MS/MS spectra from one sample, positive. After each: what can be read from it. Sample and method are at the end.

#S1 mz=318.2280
237.185 100 C15H25O2+
265.180 56 C16H25O3+
139.075 33 C8H11O2+
283.190 33 C16H27O4+
95.086 26 C7H11+
219.174 24 C15H23O+
201.163 24 C15H21+
109.101 23 C8H13+
153.091 19 C9H13O2+
81.070 18 C6H9+
247.169 15 C16H23O2+
99.044 14 C5H7O2+
97.065 13 C6H9O+
141.091 13 C8H13O2+
115.076 12 C6H11O2+
101.060 12 C5H9O2+
121.101 12
135.117 10 C10H15+
123.080 10
137.096 9 C9H13O+
91.054 9 C7H7+
67.054 8 C5H7+
123.117 8 C9H15+
83.086 8 C6H11+
155.107 8 C9H15O2+
301.200 8 C16H29O5+
125.096 7 C8H13O+
111.081 7 C7H11O+
-> The ion is C16H32NO5+. Confidence 1.00. RT 6.4 min.

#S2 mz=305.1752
305.175 100 precursor
287.164 39 C18H23O3+
245.154 20 C16H21O2+
259.169 19 C17H23O2+
269.154 13 C18H21O2+
287.128 13
95.086 11 C7H11+
107.086 10 C8H11+
259.133 10 C16H19O3+
161.096 10 C11H13O+
245.117 10 C15H17O3+
123.080 10
159.117 10 C12H15+
109.065 10 C7H9O+
119.086 10 C9H11+
227.143 10 C16H19O+
151.075 10 C9H11O2+
241.159 10 C17H21O+
203.106 10 C13H15O2+
121.101 9
81.070 9 C6H9+
187.112 9 C13H15O+
145.101 9 C11H13+
149.096 8 C10H13O+
199.111 8 C14H15O+
99.044 8 C5H7O2+
231.137 8 C15H19O2+
185.132 7 C14H17+
-> The ion is C18H25O4+. Confidence 1.00. RT 6.4 min.

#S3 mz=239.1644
239.164 100 precursor
211.169 64 C13H23O2+
57.034 44 C3H5O+
121.101 28
175.148 22 C13H19+
163.075 19
59.049 19 C3H7O+
139.112 19 C9H15O+
123.080 18
221.154 17 C14H21O2+
105.034 17 C7H5O+
95.086 16 C7H11+
81.070 14 C6H9+
109.101 12 C8H13+
119.086 12 C9H11+
85.065 10 C5H9O+
193.158 10 C13H21O+
163.112 9 C11H15O+
198.081 9
133.101 9 C10H13+
93.070 9 C7H9+
111.044 9 C6H7O2+
107.086 8 C8H11+
135.117 8 C10H15+
147.117 8 C11H15+
179.107 8 C11H15O2+
97.065 7 C6H9O+
203.143 7 C14H19O+
-> The ion is C14H23O3+. Confidence 0.99. RT 6.4 min.

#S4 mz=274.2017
239.164 100 C14H23O3+
211.169 42 C13H23O2+
161.132 26 C12H17+
95.086 18 C7H11+
225.148 18 C13H21O3+
207.138 14 C13H19O2+
143.070 12 C7H11O3+
123.080 11
121.101 11
175.096 9 C8H15O4+
81.070 8 C6H9+
57.034 8 C3H5O+
163.148 8 C12H19+
129.055 8 C6H9O3+
165.127 7 C11H17O+
175.148 7 C13H19+
111.044 7 C6H7O2+
161.081 6 C7H13O4+
257.175 6 C14H25O4+
221.153 6 C14H21O2+
111.081 6 C7H11O+
139.112 5 C9H15O+
97.065 5 C6H9O+
147.117 5 C11H15+
147.065 5 C6H11O4+
193.158 4 C13H21O+
101.060 4
119.086 4
-> The ion is C14H28NO4+. Confidence 1.00. RT 6.4 min.

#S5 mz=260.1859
243.159 100 C13H23O4+
193.122 73 C12H17O2+
211.133 65 C12H19O3+
165.127 50 C11H17O+
225.149 44 C13H21O3+
179.143 24 C12H19O+
95.049 23 C6H7O+
147.117 22 C11H15+
161.132 21 C12H17+
207.138 14 C13H19O2+
113.060 14 C6H9O2+
57.034 13 C3H5O+
107.086 13 C8H11+
111.117 12 C8H15+
95.086 12 C7H11+
101.024 12 C4H5O3+
119.086 11 C9H11+
137.096 10 C9H13O+
109.065 9 C7H9O+
93.070 9 C7H9+
183.138 8 C11H19O2+
197.153 8 C12H21O2+
81.070 8 C6H9+
123.080 7
133.101 7 C10H13+
97.065 7 C6H9O+
189.127 7 C13H17O+
111.044 6 C6H7O2+
-> The ion is C13H26NO4+. Confidence 1.00. RT 6.4 min.

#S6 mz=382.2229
347.185 100 C20H27O5+
365.197 72 C20H29O6+
301.179 27 C19H25O3+
319.191 26 C19H27O4+
291.195 17 C18H27O3+
273.185 17 C18H25O2+
329.174 13 C20H25O4+
283.168 10 C19H23O2+
365.158 10
195.138 9 C12H19O2+
125.060 8 C7H9O2+
147.117 8 C11H15+
347.149 8
382.222 8 precursor
139.075 7 C8H11O2+
217.123 7 C14H17O2+
319.154 7 C18H23O5+
81.070 7 C6H9+
255.175 6 C18H23O+
193.122 6 C12H17O2+
287.164 5 C18H23O3+
161.133 5 C12H17+
95.086 5 C7H11+
109.065 5 C7H9O+
245.117 5
123.080 5
305.175 5 C18H25O4+
221.117 4 C13H17O3+
-> C20H32NO6+; most likely C20H28O6 as [M+NH4]+. No structure assigned. Confidence 0.98. RT 6.6 min.

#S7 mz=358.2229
97.065 100 C6H9O+
99.044 54 C5H7O2+
323.185 41 C18H27O5+
123.081 39
95.086 34 C7H11+
169.086 29 C9H13O3+
111.081 28 C7H11O+
157.086 27 C8H13O3+
137.096 26 C9H13O+
101.060 26 C5H9O2+
109.065 24 C7H9O+
109.101 24 C8H13+
139.075 24 C8H11O2+
291.158 23 C17H23O4+
305.175 22 C18H25O4+
113.060 21 C6H9O2+
107.086 20 C8H11+
111.044 17 C6H7O2+
341.162 16
341.196 16 C18H29O6+
121.101 15
141.091 15 C8H13O2+
153.091 15 C9H13O2+
277.180 14 C17H25O3+
93.070 14 C7H9+
165.091 14 C10H13O2+
127.075 14 C7H11O2+
119.085 13 C9H11+
-> The ion is C18H32NO6+. Confidence 1.00. RT 6.5 min.

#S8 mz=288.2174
253.180 100 C15H25O3+
149.132 89 C11H17+
109.101 86 C8H13+
106.086 70
189.163 68 C14H21+
235.169 50 C15H23O2+
271.190 41 C15H27O4+
217.159 39 C15H21O+
207.174 37 C14H23O+
225.185 31 C14H25O2+
95.086 30 C7H11+
57.070 30 C4H9+
71.086 25 C5H11+
88.076 23
111.081 20 C7H11O+
165.164 20 C12H21+
115.075 19 C6H11O2+
119.086 17 C9H11+
107.086 16 C8H11+
83.086 15 C6H11+
97.065 14 C6H9O+
69.070 13 C5H9+
143.070 13 C7H11O3+
125.132 12 C9H17+
123.117 12 C9H15+
85.101 12 C6H13+
81.070 11 C6H9+
113.060 11 C6H9O2+
-> The ion is C15H30NO4+. Confidence 1.00. RT 6.5 min.

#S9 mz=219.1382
219.138 100 precursor
173.132 62 C13H17+
159.117 20 C12H15+
145.101 18 C11H13+
131.085 18 C10H11+
201.091 14
201.127 14 C14H17O+
191.143 13 C13H19O+
201.163 11
177.127 9 C12H17O+
119.086 9 C9H11+
133.101 9 C10H13+
173.097 8 C12H13O+
161.096 7 C11H13O+
159.081 7 C11H11O+
121.101 6
107.086 6 C8H11+
177.091 6 C11H13O2+
123.080 6
163.075 6 C10H11O2+
121.065 6 C8H9O+
105.070 6 C8H9+
157.122 5
135.117 5 C10H15+
93.070 5 C7H9+
135.080 5 C9H11O+
147.117 5 C11H15+
191.106 4 C12H15O2+
-> The ion is C14H19O2+. Confidence 1.00. RT 6.5 min.

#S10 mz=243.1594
243.159 100 precursor
161.132 55 C12H17+
179.143 38 C12H19O+
95.086 23 C7H11+
189.127 20 C13H17O+
81.070 14 C6H9+
207.138 14 C13H19O2+
119.086 13 C9H11+
171.117 12 C13H15+
123.080 12
165.127 12 C11H17O+
137.132 11 C10H17+
193.122 11 C12H17O2+
147.117 11 C11H15+
225.148 11 C13H21O3+
133.101 10 C10H13+
105.070 9 C8H9+
83.086 7 C6H11+
97.065 7 C6H9O+
93.070 7 C7H9+
135.117 7 C10H15+
121.101 7
107.086 6 C8H11+
109.065 5 C7H9O+
69.070 5 C5H9+
57.034 5 C3H5O+
113.060 5 C6H9O2+
95.049 5 C6H7O+
-> The ion is C13H23O4+. Confidence 1.00. Possibly an in-source product of S5. RT 6.5 min.

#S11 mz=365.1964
365.196 100 precursor
347.186 84 C20H27O5+
329.175 58 C20H25O4+
123.080 45
301.180 45 C19H25O3+
121.101 41
109.065 39 C7H9O+
107.086 36 C8H11+
119.086 36 C9H11+
97.065 35 C6H9O+
109.101 35 C8H13+
95.086 34 C7H11+
135.080 33 C9H11O+
319.191 32 C19H27O4+
287.165 31 C18H23O3+
137.096 30 C9H13O+
139.075 29 C8H11O2+
159.117 29 C12H15+
99.044 28 C5H7O2+
81.070 28 C6H9+
283.169 27 C19H23O2+
330.178 26
348.188 26
95.049 26 C6H7O+
113.060 25 C6H9O2+
83.049 25 C5H7O+
133.101 24 C10H13+
93.070 24 C7H9+
-> The ion is C20H29O6+. Confidence 1.00. Possibly an in-source product of S6. RT 6.5 min.

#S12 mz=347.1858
347.186 100 precursor
329.175 55 C20H25O4+
301.180 29 C19H25O3+
283.169 25 C19H23O2+
311.164 24 C20H23O3+
107.086 21 C8H11+
269.154 18 C18H21O2+
280.163 18
287.164 18 C18H23O3+
329.138 17
123.080 16
95.086 16 C7H11+
121.101 16
109.101 15 C8H13+
119.086 15 C9H11+
133.101 14 C10H13+
109.065 14 C7H9O+
149.096 14 C10H13O+
95.049 14 C6H7O+
97.065 14 C6H9O+
157.101 13 C12H13+
83.049 13 C5H7O+
93.070 13 C7H9+
81.070 13 C6H9+
161.096 13 C11H13O+
135.080 13 C9H11O+
173.096 12 C12H13O+
105.070 12 C8H9+
-> The ion is C20H27O5+. Confidence 1.00. RT 6.5 min.

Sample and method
Source given for the study: environmental samples
Mass spectrometer: Q Exactive
Run details: material: surface seawater dissolved organic matter; method: positive mode, MS2 DDA, Q Exactive; setting: pier surface seawater; extract: solid phase extraction (PPL)
Data set: DOM Inter-Lab LC-MS/MS study - SIO DOM sample
